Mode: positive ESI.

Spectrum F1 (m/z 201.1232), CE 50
173.1283 <28> <C8H17N2O2+>
128.1072 <13> <C7H14NO+>
87.0552 <10> <C3H7N2O+>
86.0963 <100> <C5H12N+>
74.0602 <14> <C3H8NO+>
72.0808 <26> <C4H10N+>
60.0443 <55> <C2H6NO+>
56.0496 <7> <C3H6N+>
Identity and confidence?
Ion formula C9H17N2O3+; adduct and structure open. (p = 1.00). Observed at 5.4 min.

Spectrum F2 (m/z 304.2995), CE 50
304.2996 <32> <C21H38N+ (precursor)>
245.1279 <5>
217.1339 <3>
212.2375 <19> <C14H30N+>
120.0809 <4> <C8H10N+>
98.0601 <3>
91.0541 <100> <C7H7+>
70.0653 <2>
58.0650 <40> <C3H8N+>
Best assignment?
Ion formula C21H38N+; adduct and structure open. (p = 1.00). Observed at 5.3 min.

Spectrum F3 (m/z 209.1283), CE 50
209.1287 <84> <C11H17N2O2+ (precursor)>
181.1320 <13>
181.1102 <16> <C10H15NO2+•>
154.0735 <28> <C7H10N2O2+•>
136.0868 <37>
125.0708 <100> <C6H9N2O+>
110.0711 <91>
84.0806 <39> <C5H10N+>
82.0524 <28>
70.0650 <96> <C4H8N+>
Best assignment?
Ion formula C11H17N2O2+; adduct and structure open. Likely class: Carboxylic acids and derivatives. (p = 0.99). Observed at 5.3 min.

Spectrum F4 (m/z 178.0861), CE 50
178.0862 <100> <C10H12NO2+ (precursor)>
168.0653 <2>
152.1247 <1>
134.0967 <3> <C9H12N+>
132.0812 <1> <C9H10N+>
132.0440 <5> <C8H6NO+>
93.0577 <1> <C6H7N+•>
Annotation?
Ion formula C10H12NO2+; adduct and structure open. (p = 0.99). Observed at 5.3 min.

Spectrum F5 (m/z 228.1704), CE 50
212.1474 <11>
184.1536 <2>
128.0905 <3>
127.0868 <3>
116.0705 <18> <C5H10NO2+>
86.0964 <20> <C5H12N+>
84.0805 <4>
72.0807 <3>
70.0650 <100> <C4H8N+>
69.0697 <3>
Which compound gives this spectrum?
Ion formula C11H22N3O2+; adduct and structure open. Likely class: Carboxylic acids and derivatives. (p = 0.97). Observed at 5.4 min.

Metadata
Source: Escherichia coli
MS platform: Thermo Orbitrap Exploris 240
Material: culture supernatant
Dose: 4x MIC
Strain: clinical isolate
Time: 2 h
Sample: treatment: 4MIC CZA - 0MIC TGC; timepoint: 2h
Title: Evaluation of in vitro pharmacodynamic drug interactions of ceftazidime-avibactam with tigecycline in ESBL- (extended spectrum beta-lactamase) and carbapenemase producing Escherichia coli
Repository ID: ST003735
